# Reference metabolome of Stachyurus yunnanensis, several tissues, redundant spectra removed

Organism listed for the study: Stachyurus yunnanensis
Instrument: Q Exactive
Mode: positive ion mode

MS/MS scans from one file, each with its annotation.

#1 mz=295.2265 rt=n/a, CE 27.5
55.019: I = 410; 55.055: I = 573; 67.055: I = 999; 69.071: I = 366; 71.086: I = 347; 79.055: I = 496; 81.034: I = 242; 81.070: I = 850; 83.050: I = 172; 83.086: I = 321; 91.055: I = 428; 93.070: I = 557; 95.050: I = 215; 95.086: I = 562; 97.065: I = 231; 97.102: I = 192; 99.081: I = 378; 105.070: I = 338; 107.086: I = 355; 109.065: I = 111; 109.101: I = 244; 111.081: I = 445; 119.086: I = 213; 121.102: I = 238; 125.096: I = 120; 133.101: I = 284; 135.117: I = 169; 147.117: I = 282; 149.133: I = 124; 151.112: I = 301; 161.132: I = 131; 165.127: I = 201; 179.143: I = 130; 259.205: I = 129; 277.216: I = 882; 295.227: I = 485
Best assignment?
The ion is C18H31O3+.
Peaks: 295.227 = C18H31O3+ (precursor); 277.216 = C18H29O2+ (loss of H2O); 179.143 = C12H19O+; 165.127 = C11H17O+; 161.132 = C12H17+; 151.112 = C10H15O+; 149.133 = C11H17+; 147.117 = C11H15+; 135.117 = C10H15+; 133.101 = C10H13+; 125.096 = C8H13O+; 121.102 = C9H13+; 119.086 = C9H11+; 111.081 = C7H11O+; 109.101 = C8H13+; 109.065 = C7H9O+; 107.086 = C8H11+; 105.070 = C8H9+; 99.081 = C6H11O+; 97.102 = C7H13+; 97.065 = C6H9O+; 95.086 = C7H11+; 95.050 = C6H7O+; 93.070 = C7H9+; 91.055 = C7H7+; 83.086 = C6H11+; 83.050 = C5H7O+; 81.070 = C6H9+; 81.034 = C5H5O+; 79.055 = C6H7+; 71.086 = C5H11+; 69.071 = C5H9+; 67.055 = C5H7+; 55.055 = C4H7+; 55.019 = C3H3O+

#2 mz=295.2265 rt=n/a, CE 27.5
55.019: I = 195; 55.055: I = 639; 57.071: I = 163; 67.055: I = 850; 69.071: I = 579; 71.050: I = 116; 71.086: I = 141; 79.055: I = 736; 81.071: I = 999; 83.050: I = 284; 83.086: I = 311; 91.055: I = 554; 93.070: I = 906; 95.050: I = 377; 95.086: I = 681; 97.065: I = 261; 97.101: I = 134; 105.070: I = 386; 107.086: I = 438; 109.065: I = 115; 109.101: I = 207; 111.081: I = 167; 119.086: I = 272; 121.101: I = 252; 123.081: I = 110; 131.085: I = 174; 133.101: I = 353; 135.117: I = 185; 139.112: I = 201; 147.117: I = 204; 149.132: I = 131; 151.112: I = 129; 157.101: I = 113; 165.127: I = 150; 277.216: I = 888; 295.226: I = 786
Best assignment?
The ion is C18H31O3+.
Peaks: 295.226 = C18H31O3+ (precursor); 277.216 = C18H29O2+ (loss of H2O); 165.127 = C11H17O+; 157.101 = C12H13+; 151.112 = C10H15O+; 149.132 = C11H17+; 147.117 = C11H15+; 139.112 = C9H15O+; 135.117 = C10H15+; 133.101 = C10H13+; 131.085 = C10H11+; 123.081 = C8H11O+; 121.101 = C9H13+; 119.086 = C9H11+; 111.081 = C7H11O+; 109.101 = C8H13+; 109.065 = C7H9O+; 107.086 = C8H11+; 105.070 = C8H9+; 97.101 = C7H13+; 97.065 = C6H9O+; 95.086 = C7H11+; 95.050 = C6H7O+; 93.070 = C7H9+; 91.055 = C7H7+; 83.086 = C6H11+; 83.050 = C5H7O+; 81.071 = C6H9+; 79.055 = C6H7+; 71.086 = C5H11+; 71.050 = C4H7O+; 69.071 = C5H9+; 67.055 = C5H7+; 57.071 = C4H9+; 55.055 = C4H7+; 55.019 = C3H3O+

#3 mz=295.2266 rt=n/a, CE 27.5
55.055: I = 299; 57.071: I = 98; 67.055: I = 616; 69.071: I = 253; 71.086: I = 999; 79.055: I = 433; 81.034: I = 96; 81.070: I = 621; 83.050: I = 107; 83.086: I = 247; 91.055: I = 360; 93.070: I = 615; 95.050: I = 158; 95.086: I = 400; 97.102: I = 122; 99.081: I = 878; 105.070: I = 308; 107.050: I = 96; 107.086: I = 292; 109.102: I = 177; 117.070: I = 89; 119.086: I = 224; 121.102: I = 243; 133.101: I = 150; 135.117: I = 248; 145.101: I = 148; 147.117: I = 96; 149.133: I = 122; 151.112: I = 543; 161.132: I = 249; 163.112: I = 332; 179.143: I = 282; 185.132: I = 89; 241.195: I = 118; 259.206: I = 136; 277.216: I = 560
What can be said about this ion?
The ion is C18H31O3+.
Peaks: 277.216 = C18H29O2+ (loss of H2O); 259.206 = C18H27O+ (loss of 2 H2O); 241.195 = C18H25+ (loss of 3 H2O); 179.143 = C12H19O+; 163.112 = C11H15O+; 161.132 = C12H17+; 151.112 = C10H15O+; 149.133 = C11H17+; 147.117 = C11H15+; 145.101 = C11H13+; 135.117 = C10H15+; 133.101 = C10H13+; 121.102 = C9H13+; 119.086 = C9H11+; 117.070 = C9H9+; 109.102 = C8H13+; 107.086 = C8H11+; 107.050 = C7H7O+; 105.070 = C8H9+; 99.081 = C6H11O+; 97.102 = C7H13+; 95.086 = C7H11+; 95.050 = C6H7O+; 93.070 = C7H9+; 91.055 = C7H7+; 83.086 = C6H11+; 83.050 = C5H7O+; 81.070 = C6H9+; 81.034 = C5H5O+; 79.055 = C6H7+; 71.086 = C5H11+; 69.071 = C5H9+; 67.055 = C5H7+; 57.071 = C4H9+; 55.055 = C4H7+

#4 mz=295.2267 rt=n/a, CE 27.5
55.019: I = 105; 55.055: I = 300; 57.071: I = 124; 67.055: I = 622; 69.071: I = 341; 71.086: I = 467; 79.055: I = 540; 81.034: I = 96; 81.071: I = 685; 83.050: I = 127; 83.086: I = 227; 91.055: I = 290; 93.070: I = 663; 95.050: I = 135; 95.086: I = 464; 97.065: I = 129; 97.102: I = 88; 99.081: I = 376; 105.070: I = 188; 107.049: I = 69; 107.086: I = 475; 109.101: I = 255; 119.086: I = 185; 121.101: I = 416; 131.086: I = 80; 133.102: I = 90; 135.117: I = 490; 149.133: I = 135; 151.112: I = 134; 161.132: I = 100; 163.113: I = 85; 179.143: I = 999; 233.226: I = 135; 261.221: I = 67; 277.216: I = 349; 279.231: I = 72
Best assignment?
Likely formula C18H30O3 ([M+H]+, ion C18H31O3+).
Peaks: 277.216 = C18H29O2+ (loss of H2O); 233.226 = C17H29+ (loss of CH2O3); 179.143 = C12H19O+; 163.113 = C11H15O+; 161.132 = C12H17+; 151.112 = C10H15O+; 149.133 = C11H17+; 135.117 = C10H15+; 133.102 = C10H13+; 131.086 = C10H11+; 121.101 = C9H13+; 119.086 = C9H11+; 109.101 = C8H13+; 107.086 = C8H11+; 107.049 = C7H7O+; 105.070 = C8H9+; 99.081 = C6H11O+; 97.102 = C7H13+; 97.065 = C6H9O+; 95.086 = C7H11+; 95.050 = C6H7O+; 93.070 = C7H9+; 91.055 = C7H7+; 83.086 = C6H11+; 83.050 = C5H7O+; 81.071 = C6H9+; 81.034 = C5H5O+; 79.055 = C6H7+; 71.086 = C5H11+; 69.071 = C5H9+; 67.055 = C5H7+; 57.071 = C4H9+; 55.055 = C4H7+; 55.019 = C3H3O+

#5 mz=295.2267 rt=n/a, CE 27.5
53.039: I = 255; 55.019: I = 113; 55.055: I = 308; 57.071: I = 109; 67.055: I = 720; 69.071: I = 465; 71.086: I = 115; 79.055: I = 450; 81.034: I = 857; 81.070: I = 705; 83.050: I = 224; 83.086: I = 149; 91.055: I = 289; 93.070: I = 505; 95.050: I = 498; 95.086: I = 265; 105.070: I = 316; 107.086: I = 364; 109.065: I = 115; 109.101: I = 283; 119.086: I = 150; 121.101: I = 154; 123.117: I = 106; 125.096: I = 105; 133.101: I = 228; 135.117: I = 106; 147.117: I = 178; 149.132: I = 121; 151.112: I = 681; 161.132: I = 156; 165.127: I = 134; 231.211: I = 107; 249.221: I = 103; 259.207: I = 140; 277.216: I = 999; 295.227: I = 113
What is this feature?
The ion is C18H31O3+.
Peaks: 295.227 = C18H31O3+ (precursor); 277.216 = C18H29O2+ (loss of H2O); 259.207 = C18H27O+ (loss of 2 H2O); 249.221 = C17H29O+ (loss of CH2O2); 231.211 = C17H27+ (loss of CH2O2 + H2O); 165.127 = C11H17O+; 161.132 = C12H17+; 151.112 = C10H15O+; 149.132 = C11H17+; 147.117 = C11H15+; 135.117 = C10H15+; 133.101 = C10H13+; 125.096 = C8H13O+; 123.117 = C9H15+; 121.101 = C9H13+; 119.086 = C9H11+; 109.101 = C8H13+; 109.065 = C7H9O+; 107.086 = C8H11+; 105.070 = C8H9+; 95.086 = C7H11+; 95.050 = C6H7O+; 93.070 = C7H9+; 91.055 = C7H7+; 83.086 = C6H11+; 83.050 = C5H7O+; 81.070 = C6H9+; 81.034 = C5H5O+; 79.055 = C6H7+; 71.086 = C5H11+; 69.071 = C5H9+; 67.055 = C5H7+; 57.071 = C4H9+; 55.055 = C4H7+; 55.019 = C3H3O+; 53.039 = C4H5+

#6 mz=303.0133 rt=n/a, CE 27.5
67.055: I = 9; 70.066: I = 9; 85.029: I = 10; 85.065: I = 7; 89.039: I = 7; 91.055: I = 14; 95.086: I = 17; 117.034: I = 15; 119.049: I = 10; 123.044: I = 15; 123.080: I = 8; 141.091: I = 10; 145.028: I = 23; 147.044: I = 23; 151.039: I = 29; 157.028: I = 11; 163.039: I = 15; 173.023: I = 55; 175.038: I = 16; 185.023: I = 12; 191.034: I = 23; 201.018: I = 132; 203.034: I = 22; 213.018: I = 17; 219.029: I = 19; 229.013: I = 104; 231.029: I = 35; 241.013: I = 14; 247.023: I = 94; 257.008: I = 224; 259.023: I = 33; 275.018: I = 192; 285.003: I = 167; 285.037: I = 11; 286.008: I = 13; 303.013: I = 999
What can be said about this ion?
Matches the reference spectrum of Ellagic acid. Formula C14H6O8, ion [M+H]+, structure O=c1oc2c(O)c(O)cc3c(=O)oc4c(O)c(O)cc1c4c23. Compound class: Phenylpropanoids and polyketides / Tannins.
Peaks: 303.013 = C14H7O8+ (precursor); 275.018 = C13H7O7+ (loss of CO); 259.023 = C13H7O6+ (loss of CO2); 247.023 = C12H7O6+ (loss of C2O2); 231.029 = C12H7O5+ (loss of C2O3); 219.029 = C11H7O5+ (loss of C3O3); 203.034 = C11H7O4+ (loss of C3O4)

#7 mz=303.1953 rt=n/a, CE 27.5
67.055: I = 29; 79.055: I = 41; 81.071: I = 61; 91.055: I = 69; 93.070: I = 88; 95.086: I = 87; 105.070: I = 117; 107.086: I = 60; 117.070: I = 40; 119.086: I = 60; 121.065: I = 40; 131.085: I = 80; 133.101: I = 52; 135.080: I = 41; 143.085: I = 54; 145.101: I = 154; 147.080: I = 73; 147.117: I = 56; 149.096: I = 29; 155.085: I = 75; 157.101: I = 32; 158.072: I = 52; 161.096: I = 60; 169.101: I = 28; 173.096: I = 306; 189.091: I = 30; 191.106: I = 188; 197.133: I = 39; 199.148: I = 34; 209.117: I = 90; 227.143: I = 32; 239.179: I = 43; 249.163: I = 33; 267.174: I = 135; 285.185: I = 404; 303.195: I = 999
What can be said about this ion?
The ion is C19H27O3+.
Peaks: 303.195 = C19H27O3+ (precursor); 285.185 = C19H25O2+ (loss of H2O); 267.174 = C19H23O+ (loss of 2 H2O); 239.179 = C18H23+ (loss of CH2O2 + H2O); 227.143 = C16H19O+ (loss of C3H8O2); 209.117 = C12H17O3+ (loss of C7H10); 199.148 = C15H19+; 197.133 = C15H17+; 191.106 = C12H15O2+; 189.091 = C12H13O2+; 173.096 = C12H13O+; 169.101 = C13H13+; 161.096 = C11H13O+; 158.072 = C11H10O+•; 157.101 = C12H13+; 155.085 = C12H11+; 149.096 = C10H13O+; 147.117 = C11H15+; 147.080 = C10H11O+; 145.101 = C11H13+; 143.085 = C11H11+; 135.080 = C9H11O+; 133.101 = C10H13+; 131.085 = C10H11+; 121.065 = C8H9O+; 119.086 = C9H11+; 117.070 = C9H9+; 107.086 = C8H11+; 105.070 = C8H9+; 95.086 = C7H11+; 93.070 = C7H9+; 91.055 = C7H7+; 81.071 = C6H9+; 79.055 = C6H7+; 67.055 = C5H7+

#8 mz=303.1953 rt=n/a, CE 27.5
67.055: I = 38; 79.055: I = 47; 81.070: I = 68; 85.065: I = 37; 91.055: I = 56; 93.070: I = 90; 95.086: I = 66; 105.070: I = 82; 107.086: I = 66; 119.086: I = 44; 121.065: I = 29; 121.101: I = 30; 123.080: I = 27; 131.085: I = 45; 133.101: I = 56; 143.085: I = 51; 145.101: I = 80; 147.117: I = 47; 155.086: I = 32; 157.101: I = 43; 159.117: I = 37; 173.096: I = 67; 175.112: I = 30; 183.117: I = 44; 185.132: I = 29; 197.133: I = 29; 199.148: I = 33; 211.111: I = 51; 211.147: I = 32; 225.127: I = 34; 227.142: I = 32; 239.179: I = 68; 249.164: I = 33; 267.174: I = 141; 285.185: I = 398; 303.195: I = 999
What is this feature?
The ion is C19H27O3+.
Peaks: 303.195 = C19H27O3+ (precursor); 285.185 = C19H25O2+ (loss of H2O); 267.174 = C19H23O+ (loss of 2 H2O); 249.164 = C19H21+ (loss of 3 H2O); 239.179 = C18H23+ (loss of CH2O2 + H2O); 225.127 = C16H17O+ (loss of C3H10O2); 199.148 = C15H19+; 197.133 = C15H17+; 185.132 = C14H17+; 183.117 = C14H15+; 175.112 = C12H15O+; 173.096 = C12H13O+; 159.117 = C12H15+; 157.101 = C12H13+; 155.086 = C12H11+; 147.117 = C11H15+; 145.101 = C11H13+; 143.085 = C11H11+; 133.101 = C10H13+; 131.085 = C10H11+; 123.080 = C8H11O+; 121.101 = C9H13+; 121.065 = C8H9O+; 119.086 = C9H11+; 107.086 = C8H11+; 105.070 = C8H9+; 95.086 = C7H11+; 93.070 = C7H9+; 91.055 = C7H7+; 85.065 = C5H9O+; 81.070 = C6H9+; 79.055 = C6H7+; 67.055 = C5H7+
Candidates for C19H26O3 [M+H]+, with the chance of each: CC12CCC3C(CC(=O)C4CC(=O)CCC43C)C1CCC2=O, p=5%; CC12CCC3C(CC(=O)C45OC4CCCC35C)C1CCC2=O, p=5%; CC12CCC3C(CCC4CC(=O)C(=O)CC43C)C1CCC2=O, p=3%; none of these, p=87%

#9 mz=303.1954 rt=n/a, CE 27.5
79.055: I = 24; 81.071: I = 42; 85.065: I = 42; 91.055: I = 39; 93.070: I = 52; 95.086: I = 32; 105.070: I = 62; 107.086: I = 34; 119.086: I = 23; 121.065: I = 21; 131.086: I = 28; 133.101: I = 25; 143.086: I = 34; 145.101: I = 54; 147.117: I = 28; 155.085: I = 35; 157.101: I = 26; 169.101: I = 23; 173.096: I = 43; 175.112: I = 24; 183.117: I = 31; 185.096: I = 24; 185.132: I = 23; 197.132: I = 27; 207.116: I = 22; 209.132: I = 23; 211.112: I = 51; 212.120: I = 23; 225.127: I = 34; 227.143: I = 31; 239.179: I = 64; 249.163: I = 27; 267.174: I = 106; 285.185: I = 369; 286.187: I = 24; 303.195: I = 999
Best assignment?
Likely formula C19H26O3 ([M+H]+, ion C19H27O3+).
Peaks: 303.195 = C19H27O3+ (precursor); 285.185 = C19H25O2+ (loss of H2O); 267.174 = C19H23O+ (loss of 2 H2O); 249.163 = C19H21+ (loss of 3 H2O); 239.179 = C18H23+ (loss of CH2O2 + H2O); 227.143 = C16H19O+ (loss of C3H8O2); 225.127 = C16H17O+ (loss of C3H10O2); 209.132 = C16H17+ (loss of C3H10O3); 207.116 = C16H15+ (loss of C3H12O3); 197.132 = C15H17+; 185.132 = C14H17+; 185.096 = C13H13O+; 183.117 = C14H15+; 175.112 = C12H15O+; 173.096 = C12H13O+; 169.101 = C13H13+; 157.101 = C12H13+; 155.085 = C12H11+; 147.117 = C11H15+; 145.101 = C11H13+; 143.086 = C11H11+; 133.101 = C10H13+; 131.086 = C10H11+; 121.065 = C8H9O+; 119.086 = C9H11+; 107.086 = C8H11+; 105.070 = C8H9+; 95.086 = C7H11+; 93.070 = C7H9+; 91.055 = C7H7+; 85.065 = C5H9O+; 81.071 = C6H9+; 79.055 = C6H7+

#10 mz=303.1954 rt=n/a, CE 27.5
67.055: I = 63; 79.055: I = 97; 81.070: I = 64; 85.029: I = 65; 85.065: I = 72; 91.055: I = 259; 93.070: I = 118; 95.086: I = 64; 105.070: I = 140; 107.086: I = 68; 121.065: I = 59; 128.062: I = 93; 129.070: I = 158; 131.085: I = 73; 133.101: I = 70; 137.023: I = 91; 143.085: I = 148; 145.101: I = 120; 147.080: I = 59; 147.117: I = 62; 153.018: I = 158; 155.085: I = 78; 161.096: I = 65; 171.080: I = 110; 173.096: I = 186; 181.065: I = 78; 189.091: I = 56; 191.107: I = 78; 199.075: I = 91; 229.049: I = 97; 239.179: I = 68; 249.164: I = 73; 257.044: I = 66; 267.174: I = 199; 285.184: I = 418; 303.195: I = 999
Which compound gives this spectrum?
The ion is C19H27O3+.
Peaks: 303.195 = C19H27O3+ (precursor); 285.184 = C19H25O2+ (loss of H2O); 267.174 = C19H23O+ (loss of 2 H2O); 249.164 = C19H21+ (loss of 3 H2O); 239.179 = C18H23+ (loss of CH2O2 + H2O); 191.107 = C12H15O2+; 189.091 = C12H13O2+; 173.096 = C12H13O+; 171.080 = C12H11O+; 161.096 = C11H13O+; 155.085 = C12H11+; 147.117 = C11H15+; 147.080 = C10H11O+; 145.101 = C11H13+; 143.085 = C11H11+; 137.023 = C7H5O3+; 133.101 = C10H13+; 131.085 = C10H11+; 129.070 = C10H9+; 128.062 = C10H8+•; 121.065 = C8H9O+; 107.086 = C8H11+; 105.070 = C8H9+; 95.086 = C7H11+; 93.070 = C7H9+; 91.055 = C7H7+; 85.065 = C5H9O+; 85.029 = C4H5O2+; 81.070 = C6H9+; 79.055 = C6H7+; 67.055 = C5H7+
Candidates for C19H26O3 [M+H]+, with the chance of each: formestane, CC12CCC3C(CCC4=C(O)C(=O)CCC43C)C1CCC2=O, p=37%; 7-Keto-dehydroepiandrosterone, CC12CCC3C(C(=O)C=C4CC(O)CCC43C)C1CCC2=O, p=8%; CC12CCC3C(=CC(=O)C4CC(O)CCC43C)C1CCC2=O (in silico), p=4%; none of these, p=51%

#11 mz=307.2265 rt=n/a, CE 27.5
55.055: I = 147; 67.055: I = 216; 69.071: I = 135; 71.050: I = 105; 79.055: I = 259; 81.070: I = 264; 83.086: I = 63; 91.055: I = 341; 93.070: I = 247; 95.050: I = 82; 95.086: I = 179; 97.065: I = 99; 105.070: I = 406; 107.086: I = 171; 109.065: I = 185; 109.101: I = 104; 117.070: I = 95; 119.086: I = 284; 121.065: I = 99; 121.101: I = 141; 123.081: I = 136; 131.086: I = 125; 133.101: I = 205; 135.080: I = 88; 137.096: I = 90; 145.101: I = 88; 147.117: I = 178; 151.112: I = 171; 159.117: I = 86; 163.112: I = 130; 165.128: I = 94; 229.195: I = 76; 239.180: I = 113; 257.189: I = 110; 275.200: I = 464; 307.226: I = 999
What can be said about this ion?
The ion is C19H31O3+.
Peaks: 307.226 = C19H31O3+ (precursor); 275.200 = C18H27O2+ (loss of CH4O); 257.189 = C18H25O+ (loss of CH6O2); 239.180 = C18H23+ (loss of CH8O3); 229.195 = C17H25+ (loss of C2H6O3); 165.128 = C11H17O+; 163.112 = C11H15O+; 159.117 = C12H15+; 151.112 = C10H15O+; 147.117 = C11H15+; 145.101 = C11H13+; 137.096 = C9H13O+; 135.080 = C9H11O+; 133.101 = C10H13+; 131.086 = C10H11+; 123.081 = C8H11O+; 121.101 = C9H13+; 121.065 = C8H9O+; 119.086 = C9H11+; 117.070 = C9H9+; 109.101 = C8H13+; 109.065 = C7H9O+; 107.086 = C8H11+; 105.070 = C8H9+; 97.065 = C6H9O+; 95.086 = C7H11+; 95.050 = C6H7O+; 93.070 = C7H9+; 91.055 = C7H7+; 83.086 = C6H11+; 81.070 = C6H9+; 79.055 = C6H7+; 71.050 = C4H7O+; 69.071 = C5H9+; 67.055 = C5H7+; 55.055 = C4H7+
Candidates for C19H30O3 [M+H]+, with the chance of each: CCC=CCC1C(=O)C=CC1CCCCCCCC(=O)OC, p=10%; none of these, p=90%

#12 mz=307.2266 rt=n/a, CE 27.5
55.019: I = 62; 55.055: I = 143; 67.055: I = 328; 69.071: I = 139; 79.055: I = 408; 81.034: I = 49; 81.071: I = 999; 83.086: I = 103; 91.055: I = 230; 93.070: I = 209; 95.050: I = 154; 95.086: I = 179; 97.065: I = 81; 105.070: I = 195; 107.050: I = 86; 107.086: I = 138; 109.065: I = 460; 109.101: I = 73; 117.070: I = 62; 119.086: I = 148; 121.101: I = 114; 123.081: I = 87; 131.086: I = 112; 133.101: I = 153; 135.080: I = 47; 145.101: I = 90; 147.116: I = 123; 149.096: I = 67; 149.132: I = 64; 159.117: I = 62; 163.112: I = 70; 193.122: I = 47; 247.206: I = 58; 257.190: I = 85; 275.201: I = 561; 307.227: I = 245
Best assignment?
The ion is C19H31O3+.
Peaks: 307.227 = C19H31O3+ (precursor); 275.201 = C18H27O2+ (loss of CH4O); 257.190 = C18H25O+ (loss of CH6O2); 247.206 = C17H27O+ (loss of C2H4O2); 193.122 = C12H17O2+; 163.112 = C11H15O+; 159.117 = C12H15+; 149.132 = C11H17+; 149.096 = C10H13O+; 147.116 = C11H15+; 145.101 = C11H13+; 135.080 = C9H11O+; 133.101 = C10H13+; 131.086 = C10H11+; 123.081 = C8H11O+; 121.101 = C9H13+; 119.086 = C9H11+; 117.070 = C9H9+; 109.101 = C8H13+; 109.065 = C7H9O+; 107.086 = C8H11+; 107.050 = C7H7O+; 105.070 = C8H9+; 97.065 = C6H9O+; 95.086 = C7H11+; 95.050 = C6H7O+; 93.070 = C7H9+; 91.055 = C7H7+; 83.086 = C6H11+; 81.071 = C6H9+; 81.034 = C5H5O+; 79.055 = C6H7+; 69.071 = C5H9+; 67.055 = C5H7+; 55.055 = C4H7+; 55.019 = C3H3O+

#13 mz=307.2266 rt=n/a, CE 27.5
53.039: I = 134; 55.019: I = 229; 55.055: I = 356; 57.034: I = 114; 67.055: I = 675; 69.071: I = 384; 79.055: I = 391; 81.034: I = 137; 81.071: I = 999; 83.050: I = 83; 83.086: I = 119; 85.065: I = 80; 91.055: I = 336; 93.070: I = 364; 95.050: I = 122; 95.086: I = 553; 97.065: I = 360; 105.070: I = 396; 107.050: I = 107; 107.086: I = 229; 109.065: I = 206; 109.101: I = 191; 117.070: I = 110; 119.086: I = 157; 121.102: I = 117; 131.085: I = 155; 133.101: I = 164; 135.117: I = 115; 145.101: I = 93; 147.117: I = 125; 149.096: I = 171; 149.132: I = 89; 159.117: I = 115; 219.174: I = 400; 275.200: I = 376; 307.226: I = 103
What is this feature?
The ion is C19H31O3+.
Peaks: 307.226 = C19H31O3+ (precursor); 275.200 = C18H27O2+ (loss of CH4O); 219.174 = C15H23O+ (loss of C4H8O2); 159.117 = C12H15+; 149.132 = C11H17+; 149.096 = C10H13O+; 147.117 = C11H15+; 145.101 = C11H13+; 135.117 = C10H15+; 133.101 = C10H13+; 131.085 = C10H11+; 121.102 = C9H13+; 119.086 = C9H11+; 117.070 = C9H9+; 109.101 = C8H13+; 109.065 = C7H9O+; 107.086 = C8H11+; 107.050 = C7H7O+; 105.070 = C8H9+; 97.065 = C6H9O+; 95.086 = C7H11+; 95.050 = C6H7O+; 93.070 = C7H9+; 91.055 = C7H7+; 85.065 = C5H9O+; 83.086 = C6H11+; 83.050 = C5H7O+; 81.071 = C6H9+; 81.034 = C5H5O+; 79.055 = C6H7+; 69.071 = C5H9+; 67.055 = C5H7+; 57.034 = C3H5O+; 55.055 = C4H7+; 55.019 = C3H3O+; 53.039 = C4H5+

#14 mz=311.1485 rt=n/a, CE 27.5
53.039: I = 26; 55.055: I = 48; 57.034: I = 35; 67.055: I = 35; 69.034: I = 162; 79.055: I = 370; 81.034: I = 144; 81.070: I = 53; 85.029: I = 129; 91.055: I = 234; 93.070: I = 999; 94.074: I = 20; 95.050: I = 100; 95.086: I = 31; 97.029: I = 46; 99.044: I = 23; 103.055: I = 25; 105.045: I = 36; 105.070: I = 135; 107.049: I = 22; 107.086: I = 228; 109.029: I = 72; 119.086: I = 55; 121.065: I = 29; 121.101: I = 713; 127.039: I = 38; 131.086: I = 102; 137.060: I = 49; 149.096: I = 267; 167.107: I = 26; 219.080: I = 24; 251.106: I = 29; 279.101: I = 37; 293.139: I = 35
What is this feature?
The ion is C16H23O6+.
Peaks: 149.096 = C10H13O+; 137.060 = C8H9O2+; 131.086 = C10H11+; 121.101 = C9H13+; 119.086 = C9H11+; 109.029 = C6H5O2+; 107.086 = C8H11+; 105.070 = C8H9+; 97.029 = C5H5O2+; 95.050 = C6H7O+; 93.070 = C7H9+; 91.055 = C7H7+; 85.029 = C4H5O2+; 81.070 = C6H9+; 81.034 = C5H5O+; 79.055 = C6H7+; 69.034 = C4H5O+; 55.055 = C4H7+

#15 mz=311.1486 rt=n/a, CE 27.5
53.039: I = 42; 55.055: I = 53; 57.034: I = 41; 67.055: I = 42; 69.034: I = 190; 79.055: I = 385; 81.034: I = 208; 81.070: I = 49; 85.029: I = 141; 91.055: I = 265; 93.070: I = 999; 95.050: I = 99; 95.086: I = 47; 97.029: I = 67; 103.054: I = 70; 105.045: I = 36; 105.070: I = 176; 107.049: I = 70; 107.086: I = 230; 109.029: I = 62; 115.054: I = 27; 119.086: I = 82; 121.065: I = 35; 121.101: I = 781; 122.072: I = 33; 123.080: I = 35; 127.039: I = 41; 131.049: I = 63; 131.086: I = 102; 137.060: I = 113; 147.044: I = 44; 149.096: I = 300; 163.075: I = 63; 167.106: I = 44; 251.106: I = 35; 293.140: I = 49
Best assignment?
The ion is C16H23O6+.
Peaks: 293.140 = C16H21O5+ (loss of H2O); 167.106 = C10H15O2+; 163.075 = C10H11O2+; 149.096 = C10H13O+; 147.044 = C9H7O2+; 137.060 = C8H9O2+; 131.086 = C10H11+; 131.049 = C9H7O+; 127.039 = C6H7O3+; 121.101 = C9H13+; 119.086 = C9H11+; 109.029 = C6H5O2+; 107.086 = C8H11+; 107.049 = C7H7O+; 105.070 = C8H9+; 103.054 = C8H7+; 97.029 = C5H5O2+; 95.086 = C7H11+; 95.050 = C6H7O+; 93.070 = C7H9+; 91.055 = C7H7+; 85.029 = C4H5O2+; 81.070 = C6H9+; 81.034 = C5H5O+; 79.055 = C6H7+; 69.034 = C4H5O+; 67.055 = C5H7+; 57.034 = C3H5O+; 55.055 = C4H7+; 53.039 = C4H5+

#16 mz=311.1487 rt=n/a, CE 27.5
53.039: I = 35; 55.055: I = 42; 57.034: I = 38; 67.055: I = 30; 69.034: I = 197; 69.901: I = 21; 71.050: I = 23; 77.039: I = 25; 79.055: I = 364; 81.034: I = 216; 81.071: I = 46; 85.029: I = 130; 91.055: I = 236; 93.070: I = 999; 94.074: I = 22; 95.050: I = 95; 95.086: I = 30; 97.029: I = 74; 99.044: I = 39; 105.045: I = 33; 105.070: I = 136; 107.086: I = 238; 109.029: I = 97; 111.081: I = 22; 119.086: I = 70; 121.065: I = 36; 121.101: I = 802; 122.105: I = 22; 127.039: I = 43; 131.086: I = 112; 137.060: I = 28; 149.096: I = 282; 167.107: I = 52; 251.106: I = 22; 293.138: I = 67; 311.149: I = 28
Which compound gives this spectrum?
The ion is C16H23O6+.
Peaks: 311.149 = C16H23O6+ (precursor); 293.138 = C16H21O5+ (loss of H2O); 167.107 = C10H15O2+; 149.096 = C10H13O+; 131.086 = C10H11+; 127.039 = C6H7O3+; 121.101 = C9H13+; 119.086 = C9H11+; 109.029 = C6H5O2+; 107.086 = C8H11+; 105.070 = C8H9+; 97.029 = C5H5O2+; 95.050 = C6H7O+; 93.070 = C7H9+; 91.055 = C7H7+; 85.029 = C4H5O2+; 81.071 = C6H9+; 81.034 = C5H5O+; 79.055 = C6H7+; 69.034 = C4H5O+; 55.055 = C4H7+

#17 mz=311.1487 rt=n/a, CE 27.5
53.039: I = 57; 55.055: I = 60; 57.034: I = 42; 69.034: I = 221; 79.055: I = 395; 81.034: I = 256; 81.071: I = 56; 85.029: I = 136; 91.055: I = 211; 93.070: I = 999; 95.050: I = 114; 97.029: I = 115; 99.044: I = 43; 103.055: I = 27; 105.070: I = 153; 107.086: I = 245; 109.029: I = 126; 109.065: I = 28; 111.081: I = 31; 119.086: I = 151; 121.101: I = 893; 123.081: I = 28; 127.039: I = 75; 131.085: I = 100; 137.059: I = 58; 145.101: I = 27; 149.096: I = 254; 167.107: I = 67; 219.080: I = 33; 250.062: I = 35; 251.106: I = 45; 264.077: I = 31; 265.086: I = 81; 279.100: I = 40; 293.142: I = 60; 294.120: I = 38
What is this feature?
The ion is C16H23O6+.
Peaks: 167.107 = C10H15O2+; 149.096 = C10H13O+; 137.059 = C8H9O2+; 131.085 = C10H11+; 127.039 = C6H7O3+; 121.101 = C9H13+; 119.086 = C9H11+; 109.029 = C6H5O2+; 107.086 = C8H11+; 105.070 = C8H9+; 99.044 = C5H7O2+; 97.029 = C5H5O2+; 95.050 = C6H7O+; 93.070 = C7H9+; 91.055 = C7H7+; 85.029 = C4H5O2+; 81.071 = C6H9+; 81.034 = C5H5O+; 79.055 = C6H7+; 69.034 = C4H5O+; 57.034 = C3H5O+; 55.055 = C4H7+; 53.039 = C4H5+

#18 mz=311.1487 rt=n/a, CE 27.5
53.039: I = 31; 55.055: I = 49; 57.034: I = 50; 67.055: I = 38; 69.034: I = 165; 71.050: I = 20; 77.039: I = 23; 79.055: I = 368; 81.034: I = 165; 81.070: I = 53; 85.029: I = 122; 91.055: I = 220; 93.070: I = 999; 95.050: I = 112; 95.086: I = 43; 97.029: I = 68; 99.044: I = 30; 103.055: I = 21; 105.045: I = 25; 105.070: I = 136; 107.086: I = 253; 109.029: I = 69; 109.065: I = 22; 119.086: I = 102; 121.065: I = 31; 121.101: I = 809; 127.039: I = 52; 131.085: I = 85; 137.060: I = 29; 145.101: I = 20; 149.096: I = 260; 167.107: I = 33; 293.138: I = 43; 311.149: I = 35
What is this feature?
The ion is C16H23O6+.
Peaks: 311.149 = C16H23O6+ (precursor); 293.138 = C16H21O5+ (loss of H2O); 149.096 = C10H13O+; 131.085 = C10H11+; 127.039 = C6H7O3+; 121.101 = C9H13+; 119.086 = C9H11+; 109.029 = C6H5O2+; 107.086 = C8H11+; 105.070 = C8H9+; 97.029 = C5H5O2+; 95.086 = C7H11+; 95.050 = C6H7O+; 93.070 = C7H9+; 91.055 = C7H7+; 85.029 = C4H5O2+; 81.070 = C6H9+; 81.034 = C5H5O+; 79.055 = C6H7+; 69.034 = C4H5O+; 57.034 = C3H5O+; 55.055 = C4H7+
